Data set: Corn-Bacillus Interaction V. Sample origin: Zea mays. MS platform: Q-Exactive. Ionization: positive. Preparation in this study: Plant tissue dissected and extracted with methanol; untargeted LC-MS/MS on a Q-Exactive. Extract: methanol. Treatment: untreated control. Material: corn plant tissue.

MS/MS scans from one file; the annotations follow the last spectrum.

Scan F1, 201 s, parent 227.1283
{"peaks": [[227.128, 100, "C12H19O4+ precursor"], [163.112, 93, "C11H15O+ (CH2O2 + H2O lost)"], [135.117, 60, "C10H15+ (C2H4O4 lost)"], [145.101, 29, "C11H13+ (CH6O4 lost)"], [95.086, 27, "C7H11+"], [93.070, 21, "C7H9+"], [107.086, 20, "C8H11+"], [181.122, 17, "C11H17O2+ (CH2O2 lost)"], [121.101, 14, "C9H13+"], [164.115, 13], [109.101, 12, "C8H13+"], [81.070, 11, "C6H9+"], [79.054, 10, "C6H7+"], [119.086, 9, "C9H11+"], [136.120, 8], [133.101, 8, "C10H13+ (C2H6O4 lost)"], [107.049, 6, "C7H7O+"], [83.086, 6, "C6H11+"], [117.070, 5, "C9H9+"], [121.065, 5, "C8H9O+"], [146.104, 4], [127.112, 4, "C8H15O+"], [95.049, 4, "C6H7O+"], [105.070, 4, "C8H9+"], [84.960, 4], [179.107, 4, "C11H15O2+ (CH4O2 lost)"], [162.008, 4], [91.054, 4, "C7H7+"]]}
Scan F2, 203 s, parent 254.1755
{"peaks": [[236.165, 100, "C14H22NO2+ (H2O lost)"], [136.076, 66, "C8H10NO+"], [167.094, 65, "C9H13NO2+•"], [237.168, 21], [150.128, 21, "C10H16N+"], [140.071, 20, "C7H10NO2+"], [122.060, 12, "C7H8NO+"], [204.139, 10, "C13H18NO+ (CH6O2 lost)"], [137.084, 9], [232.928, 9], [208.170, 7, "C13H22NO+ (CH2O2 lost)"], [168.098, 7], [176.143, 5, "C12H18N+ (C2H6O3 lost)"], [250.939, 5], [254.175, 4, "C14H24NO3+ precursor"], [152.070, 4, "C8H10NO2+"], [204.933, 4], [109.052, 3], [122.096, 3], [194.154, 3], [176.939, 3], [107.086, 3], [84.960, 3], [151.131, 3], [85.065, 3]]}
Scan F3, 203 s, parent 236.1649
{"peaks": [[136.076, 100, "C8H10NO+"], [167.094, 80, "C9H13NO2+•"], [236.165, 78, "C14H22NO2+ precursor"], [150.128, 23, "C10H16N+ (C4H6O2 lost)"], [137.085, 17], [122.060, 10, "C7H8NO+"], [208.170, 9, "C13H22NO+ (CO lost)"], [168.098, 9], [204.138, 8, "C13H18NO+ (CH4O lost)"], [109.052, 8], [176.146, 7], [196.061, 7], [152.071, 6, "C8H10NO2+ (C6H12 lost)"], [177.055, 6], [179.107, 6, "C11H15O2+ (C3H7N lost)"], [107.087, 5], [172.980, 5], [151.114, 4], [172.955, 4], [85.066, 4], [122.098, 4], [81.071, 4], [151.133, 3], [124.077, 3]]}
Scan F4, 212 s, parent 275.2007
{"peaks": [[275.200, 100, "C18H27O2+ precursor"], [133.101, 33, "C10H13+"], [105.070, 31, "C8H9+"], [119.085, 26, "C9H11+"], [147.117, 26, "C11H15+"], [210.951, 19], [81.070, 19, "C6H9+"], [91.054, 17, "C7H7+"], [145.101, 14, "C11H13+"], [121.101, 14, "C9H13+"], [107.086, 14, "C8H11+"], [93.071, 11, "C7H9+"], [95.086, 9, "C7H11+"], [149.098, 9], [159.119, 9], [230.122, 9], [131.087, 9], [135.119, 9], [109.102, 8], [229.932, 8], [259.159, 8], [173.134, 8], [161.135, 8], [235.173, 7], [212.949, 7], [84.960, 7], [163.113, 6], [257.193, 5]]}
Scan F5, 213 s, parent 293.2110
{"peaks": [[275.200, 100, "C18H27O2+ (H2O lost)"], [107.086, 46, "C8H11+"], [81.070, 40, "C6H9+"], [133.101, 30, "C10H13+"], [276.204, 29], [119.086, 25, "C9H11+"], [105.070, 24, "C8H9+"], [95.086, 24, "C7H11+"], [147.117, 21, "C11H15+"], [93.070, 18, "C7H9+"], [149.096, 18, "C10H13O+"], [257.190, 17, "C18H25O+ (2 H2O lost)"], [121.101, 17, "C9H13+"], [109.101, 17, "C8H13+"], [145.101, 17, "C11H13+"], [79.054, 16, "C6H7+"], [91.054, 14, "C7H7+"], [159.117, 13, "C12H15+"], [97.101, 13, "C7H13+"], [125.096, 13, "C8H13O+"], [109.065, 12, "C7H9O+"], [83.086, 12, "C6H11+"], [131.085, 12, "C10H11+"], [163.114, 12], [97.065, 11, "C6H9O+"], [247.206, 11, "C17H27O+ (CH2O2 lost)"], [151.112, 10, "C10H15O+"], [95.049, 10, "C6H7O+"]]}
Scan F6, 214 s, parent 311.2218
{"peaks": [[275.200, 100, "C18H27O2+ (2 H2O lost)"], [133.101, 39, "C10H13+"], [248.901, 39], [266.911, 36], [81.070, 31, "C6H9+"], [95.086, 31, "C7H11+"], [119.086, 29, "C9H11+"], [109.101, 29, "C8H13+"], [105.070, 28, "C8H9+"], [93.070, 25, "C7H9+"], [107.086, 25, "C8H11+"], [189.113, 24, "C9H17O4+"], [192.911, 24], [276.205, 23], [147.117, 21, "C11H15+"], [121.101, 20, "C9H13+"], [220.909, 17], [159.119, 17], [145.103, 17], [79.055, 17, "C6H7+"], [97.102, 16, "C7H13+"], [84.961, 16], [257.194, 15], [91.055, 15, "C7H7+"], [83.086, 15, "C6H11+"], [131.087, 14], [148.089, 14, "C10H12O+•"], [255.139, 13]]}
Scan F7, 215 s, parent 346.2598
{"peaks": [[173.118, 100, "C9H17O3+"], [275.200, 80, "C18H27O2+ (H9NO3 lost)"], [195.138, 48], [109.101, 41, "C8H13+"], [81.070, 40, "C6H9+"], [107.086, 33, "C8H11+"], [155.107, 31, "C9H15O2+"], [149.133, 28, "C11H17+"], [133.101, 26, "C10H13+"], [305.089, 26], [93.070, 26, "C7H9+"], [213.149, 23, "C12H21O3+"], [95.086, 23, "C7H11+"], [189.112, 21, "C9H17O4+"], [125.096, 21, "C8H13O+"], [159.117, 19, "C12H15+"], [276.204, 18], [105.070, 18, "C8H9+"], [97.101, 18, "C7H13+"], [119.086, 17, "C9H11+"], [121.101, 16, "C9H13+"], [293.211, 15, "C18H29O3+ (2 H2O + NH3 lost)"], [147.117, 14, "C11H15+"], [79.054, 14, "C6H7+"], [149.096, 14, "C10H13O+"], [135.117, 14, "C10H15+"], [83.086, 13, "C6H11+"], [91.054, 12, "C7H7+"]]}
Scan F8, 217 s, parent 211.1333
{"peaks": [[81.034, 100, "C5H5O+"], [193.122, 65, "C12H17O2+ (H2O lost)"], [95.049, 46, "C6H7O+"], [83.086, 41, "C6H11+"], [83.049, 30, "C5H7O+"], [211.133, 28, "C12H19O3+ precursor"], [91.054, 28, "C7H7+"], [166.050, 26], [88.953, 24], [81.070, 24, "C6H9+"], [157.101, 24, "C12H13+ (3 H2O lost)"], [175.112, 23, "C12H15O+ (2 H2O lost)"], [147.117, 21, "C11H15+ (CH2O2 + H2O lost)"], [194.045, 20], [111.080, 19, "C7H11O+"], [119.087, 19], [105.070, 19, "C8H9+"], [79.055, 18, "C6H7+"], [93.070, 17, "C7H9+"], [131.086, 15, "C10H11+ (C2H8O3 lost)"], [133.101, 14, "C10H13+ (C2H6O3 lost)"], [121.101, 13, "C9H13+ (C3H6O3 lost)"], [95.087, 13, "C7H11+"], [149.097, 12, "C10H13O+ (C2H6O2 lost)"], [147.990, 11], [194.126, 10], [97.101, 10, "C7H13+"], [129.070, 10, "C10H9+ (C2H10O3 lost)"]]}
Scan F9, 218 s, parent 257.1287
{"peaks": [[257.128, 100, "C15H17N2O2+ precursor"], [229.133, 69, "C14H17N2O+ (CO lost)"], [242.105, 52, "C14H14N2O2+•"], [229.098, 40, "C13H13N2O2+ (C2H4 lost)"], [228.089, 38, "C13H12N2O2+•"], [212.107, 22, "C14H14NO+ (CH3NO lost)"], [230.140, 13], [200.097, 12], [201.139, 11, "C13H17N2+ (C2O2 lost)"], [241.097, 10, "C14H13N2O2+ (CH4 lost)"], [230.120, 9], [243.108, 9], [184.112, 9, "C13H14N+ (C2H3NO2 lost)"], [197.084, 8, "C13H11NO+•"], [214.113, 7], [240.105, 7], [213.066, 6, "C12H9N2O2+ (C3H8 lost)"], [239.118, 6, "C15H15N2O+ (H2O lost)"], [201.104, 5], [227.082, 5, "C13H11N2O2+ (C2H6 lost)"], [230.102, 5], [202.125, 5], [211.087, 4, "C13H11N2O+ (C2H6O lost)"], [187.089, 4], [213.108, 3], [184.076, 3, "C12H10NO+ (C3H7NO lost)"], [214.131, 3], [224.095, 3]]}
Scan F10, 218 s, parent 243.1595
{"peaks": [[193.122, 100, "C12H17O2+ (CH6O2 lost)"], [81.034, 76, "C5H5O+"], [211.133, 46, "C12H19O3+ (CH4O lost)"], [83.086, 38, "C6H11+"], [175.112, 33, "C12H15O+ (CH8O3 lost)"], [95.049, 32, "C6H7O+"], [147.117, 24, "C11H15+ (C2H8O4 lost)"], [157.101, 22, "C12H13+ (CH10O4 lost)"], [91.054, 18, "C7H7+"], [81.070, 18, "C6H9+"], [119.086, 17, "C9H11+"], [111.081, 16, "C7H11O+"], [105.070, 15, "C8H9+"], [194.126, 14], [79.054, 14, "C6H7+"], [83.049, 13, "C5H7O+"], [85.029, 12, "C4H5O2+"], [133.101, 12, "C10H13+"], [123.081, 11, "C8H11O+"], [129.070, 11, "C10H9+"], [93.070, 11, "C7H9+"], [131.086, 11, "C10H11+"], [95.086, 11, "C7H11+"], [149.098, 10], [121.101, 10, "C9H13+"], [107.086, 10, "C8H11+"], [165.127, 9, "C11H17O+ (C2H6O3 lost)"], [212.136, 8]]}
Scan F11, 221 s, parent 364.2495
{"peaks": [[164.107, 100, "C10H14NO+"], [105.070, 39, "C8H9+"], [165.111, 11], [364.249, 9, "C21H34NO4+ precursor"], [146.097, 5, "C10H12N+"], [346.239, 4, "C21H32NO3+ (H2O lost)"], [106.073, 3]]}
Scan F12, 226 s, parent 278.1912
{"peaks": [[278.190, 100, "C20H24N+ precursor"], [233.132, 46, "C18H17+ (C2H7N lost)"], [91.054, 40, "C7H7+ benzyl/tropylium"], [105.070, 34, "C8H9+"], [117.070, 31, "C9H9+"], [191.085, 18, "C15H11+ (C5H13N lost)"], [234.136, 12], [84.081, 10, "C5H10N+"], [155.086, 10, "C12H11+"], [218.109, 9, "C17H14+•"], [205.101, 8, "C16H13+ (piece *C=C1c2ccccc2CCc2ccccc21)"], [179.085, 4, "C14H11+ (C6H13N lost)"], [192.089, 4], [118.073, 4], [92.058, 4], [129.070, 3, "C10H9+"], [178.078, 3], [106.073, 3], [204.093, 2], [219.113, 2], [193.101, 2, "C15H13+ (C5H11N lost)"], [206.104, 2], [141.070, 2, "C11H9+"], [156.089, 1]]}
Scan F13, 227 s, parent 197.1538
{"peaks": [[161.133, 100, "C12H17+ (2 H2O lost)"], [95.086, 76, "C7H11+"], [179.143, 51, "C12H19O+ (H2O lost)"], [81.070, 50, "C6H9+"], [119.086, 39, "C9H11+ (C3H10O2 lost)"], [137.133, 30, "C10H17+ (C2H4O2 lost)"], [133.101, 29, "C10H13+ (C2H8O2 lost)"], [135.117, 26, "C10H15+ (C2H6O2 lost)"], [105.070, 21, "C8H9+ (C4H12O2 lost)"], [140.071, 19], [162.136, 17], [97.065, 16, "C6H9O+"], [83.086, 16, "C6H11+"], [93.070, 15, "C7H9+"], [121.101, 14, "C9H13+ (C3H8O2 lost)"], [91.054, 13, "C7H7+"], [97.101, 12, "C7H13+"], [123.080, 10, "C8H11O+ (C4H10O lost)"], [107.086, 10, "C8H11+ (C4H10O2 lost)"], [180.147, 10], [197.154, 10, "C12H21O2+ precursor"], [85.065, 9, "C5H9O+"], [125.003, 9], [79.054, 7, "C6H7+"], [109.103, 7], [96.089, 6], [99.082, 5, "C6H11O+ (C6H10O lost)"], [158.005, 5]]}
Scan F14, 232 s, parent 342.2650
{"peaks": [[128.107, 100, "C7H14NO+"], [111.081, 16, "C7H11O+"], [342.268, 14, "C19H36NO4+ precursor"], [93.070, 12, "C7H9+"], [184.133, 12, "C10H18NO2+"], [216.160, 12, "C11H22NO3+"], [324.253, 10, "C19H34NO3+ (H2O lost)"], [129.110, 9], [110.097, 7, "C7H12N+"], [83.086, 5, "C6H11+"], [121.101, 5, "C9H13+"], [126.128, 5, "C8H16N+"], [166.125, 4], [81.071, 4], [109.102, 4], [95.086, 4], [291.199, 3], [139.114, 3]]}
Scan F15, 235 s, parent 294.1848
{"peaks": [[233.133, 100, "C18H17+ (C2H7NO lost)"], [91.054, 56, "C7H7+"], [105.070, 49, "C8H9+"], [117.070, 42, "C9H9+"], [294.186, 35, "C20H24NO+ precursor"], [191.086, 23, "C15H11+"], [234.136, 23], [155.087, 14], [90.978, 10], [107.087, 10], [218.113, 9], [275.205, 5], [81.071, 5, "C6H9+"], [93.071, 4, "C7H9+"], [205.104, 4], [79.055, 4, "C6H7+"], [151.114, 4], [97.102, 4, "C7H13+"], [179.087, 4], [95.086, 4], [80.948, 3], [135.118, 3]]}
Scan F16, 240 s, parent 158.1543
{"peaks": [[158.154, 100, "C9H20NO+ precursor"], [102.091, 35, "C5H12NO+ (C4H8 lost)"], [113.964, 3], [125.003, 3], [103.095, 2], [128.951, 2], [116.107, 1, "C6H14NO+ (C3H6 lost)"], [135.946, 1], [146.961, 1], [117.960, 1], [106.992, 1], [90.976, 1], [131.974, 1], [97.008, 1], [90.948, 1]]}
Scan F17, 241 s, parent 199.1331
{"peaks": [[111.044, 100, "C6H7O2+ (C5H12O lost)"], [181.122, 43, "C11H17O2+ (H2O lost)"], [158.154, 42], [128.951, 41], [146.961, 31], [163.112, 29, "C11H15O+ (2 H2O lost)"], [135.117, 24, "C10H15+ (CH2O2 + H2O lost)"], [125.060, 21, "C7H9O2+ (C4H10O lost)"], [145.101, 21, "C11H13+ (3 H2O lost)"], [107.086, 17, "C8H11+ (C3H8O3 lost)"], [158.961, 13], [95.086, 13, "C7H11+"], [131.975, 12], [135.945, 12], [100.076, 12], [135.081, 11, "C9H11O+ (C2H8O2 lost)"], [88.968, 11], [153.958, 9], [125.004, 8], [93.070, 8, "C7H9+"], [112.048, 7], [81.070, 7, "C6H9+"], [153.128, 7, "C10H17O+ (CH2O2 lost)"], [182.126, 6], [125.961, 6], [121.102, 6, "C9H13+ (C2H6O3 lost)"], [176.974, 6], [177.982, 5]]}
Scan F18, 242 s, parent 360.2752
{"peaks": [[173.117, 100, "C9H17O3+"], [121.101, 74, "C9H13+"], [93.070, 72, "C7H9+"], [275.201, 68, "C18H27O2+ (CH11NO3 lost)"], [107.086, 46, "C8H11+"], [79.054, 44, "C6H7+"], [153.128, 40, "C10H17O+"], [125.096, 39, "C8H13O+"], [109.101, 36, "C8H13+"], [155.107, 35, "C9H15O2+"], [189.112, 34, "C9H17O4+"], [81.070, 33, "C6H9+"], [95.086, 30, "C7H11+"], [227.164, 29, "C13H23O3+"], [97.101, 28, "C7H13+"], [105.070, 16, "C8H9+"], [133.101, 16, "C10H13+"], [276.204, 16], [91.054, 15, "C7H7+"], [119.086, 15, "C9H11+"], [195.138, 15, "C12H19O2+"], [135.119, 14], [159.117, 14, "C12H15+"], [83.086, 13, "C6H11+"], [174.121, 12], [147.119, 12], [145.103, 11], [97.066, 11]]}
Scan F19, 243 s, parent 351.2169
{"peaks": [[137.060, 100, "C8H9O2+"], [277.180, 41, "C17H25O3+ (C3H6O2 lost)"], [351.215, 29, "C20H31O5+ precursor"], [230.140, 19], [295.190, 17, "C17H27O4+ (C3H4O lost)"], [147.117, 15, "C11H15+"], [111.044, 13, "C6H7O2+"], [231.175, 13, "C16H23O+"], [81.070, 13, "C6H9+"], [278.184, 12], [259.205, 11, "C18H27O+ (C2H4O4 lost)"], [135.117, 10, "C10H15+"], [133.101, 10, "C10H13+"], [249.189, 10], [138.063, 10], [203.180, 9, "C15H23+"], [161.096, 9, "C11H13O+"], [93.070, 9, "C7H9+"], [90.977, 9], [161.132, 9, "C12H17+"], [107.086, 9, "C8H11+"], [95.086, 8, "C7H11+"], [119.087, 8], [121.102, 7], [163.114, 6], [149.098, 6], [213.167, 6], [149.135, 5]]}
Scan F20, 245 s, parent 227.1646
{"peaks": [[95.086, 100, "C7H11+"], [81.070, 79, "C6H9+"], [109.101, 51, "C8H13+"], [175.148, 41], [135.117, 35, "C10H15+ (C3H8O3 lost)"], [93.070, 34, "C7H9+"], [90.977, 33], [133.101, 27, "C10H13+ (C3H10O3 lost)"], [149.133, 27, "C11H17+ (C2H6O3 lost)"], [83.086, 26, "C6H11+"], [159.117, 22, "C12H15+ (CH8O3 lost)"], [84.960, 22], [193.159, 20], [162.008, 19], [107.086, 18, "C8H11+"], [119.087, 16], [97.101, 16, "C7H13+"], [79.054, 14, "C6H7+"], [97.065, 13, "C6H9O+"], [163.941, 12], [131.085, 12, "C10H11+ (C3H12O3 lost)"], [111.082, 12], [117.070, 11, "C9H9+"], [121.103, 11], [105.071, 11, "C8H9+"], [85.066, 10, "C5H9O+"], [177.130, 10], [212.068, 9]]}
Scan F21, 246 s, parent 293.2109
{"peaks": [[275.200, 100, "C18H27O2+ (H2O lost)"], [107.086, 68, "C8H11+"], [293.215, 30, "C18H29O3+ precursor"], [81.070, 26, "C6H9+"], [276.204, 26], [95.086, 20, "C7H11+"], [105.070, 20, "C8H9+"], [79.054, 20, "C6H7+"], [147.119, 19], [133.101, 19, "C10H13+"], [149.096, 19, "C10H13O+"], [97.066, 18, "C6H9O+"], [119.086, 18, "C9H11+"], [95.049, 18, "C6H7O+"], [145.101, 17, "C11H13+"], [257.190, 17, "C18H25O+ (2 H2O lost)"], [229.076, 16], [97.101, 16, "C7H13+"], [91.055, 15, "C7H7+"], [93.071, 14, "C7H9+"], [121.103, 14], [151.114, 14], [109.102, 14], [159.120, 13], [125.098, 13], [234.161, 12, "C15H22O2+•"], [131.087, 12], [151.078, 10]]}
Scan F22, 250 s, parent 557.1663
{"peaks": [[177.055, 100, "C10H9O3+"], [145.028, 22, "C9H5O2+"], [169.050, 16, "C8H9O4+"], [178.058, 12], [109.029, 3]]}

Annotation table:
F1 (227.1283): Likely formula C12H18O4 ([M+H]+, ion C12H19O4+).
F2 (254.1755): Likely formula C14H23NO3 ([M+H]+, ion C14H24NO3+).
F3 (236.1649): Composition C14H22NO2+; not identified further. Confidence 0.99.
F4 (275.2007): Composition C18H27O2+; not identified further. Likely class: Fatty Acyls. Confidence 1.00.
F5 (293.2110): Composition C18H29O3+; not identified further. Likely class: Fatty Acyls.
F6 (311.2218): Composition C18H31O4+; not identified further. Confidence 1.00.
F7 (346.2598): Likely formula C18H32O5 ([M+NH4]+, ion C18H36NO5+). Likely class: Fatty Acyls.
F8 (211.1333): Composition C12H19O3+; not identified further. Confidence 1.00.
F9 (257.1287): Composition C15H17N2O2+; not identified further. Confidence 1.00.
F10 (243.1595): Likely formula C13H22O4 ([M+H]+, ion C13H23O4+). Confidence 0.96.
F11 (364.2495): Ion formula probably C21H34NO4+. Confidence 0.65.
F12 (278.1912): Level 2: Amitriptyline | C20H23N | [M+H]+ | CN(C)CCC=C1c2ccccc2CCc2ccccc21
F13 (197.1538): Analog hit: 3-hydroxylauric acid | CCCCCCCCCC(O)CC(=O)O | [M+H-H2O]+ | delta -2.0157 | -H2. Ion formula C12H21O2+. The formula is firmer than the structure.
F14 (342.2650): Ion formula probably C19H36NO4+. Confidence 0.86.
F15 (294.1848): Composition C20H24NO+; not identified further. Likely class: Dibenzocycloheptenes. Confidence 1.00.
F16 (158.1543): Likely formula C9H19NO ([M+H]+, ion C9H20NO+).
F17 (199.1331): Likely formula C11H18O3 ([M+H]+, ion C11H19O3+). Confidence 0.97.
F18 (360.2752): Likely formula C19H34O5 ([M+NH4]+, ion C19H38NO5+). Confidence 0.96.
F19 (351.2169): Composition C20H31O5+; not identified further.
F20 (227.1646): Composition C13H23O3+; not identified further.
F21 (293.2109): Composition C18H29O3+; not identified further. Likely class: Fatty Acyls. Confidence 0.99.
F22 (557.1663): Composition C28H29O12+; not identified further. Likely class: Cinnamic acids and derivatives.
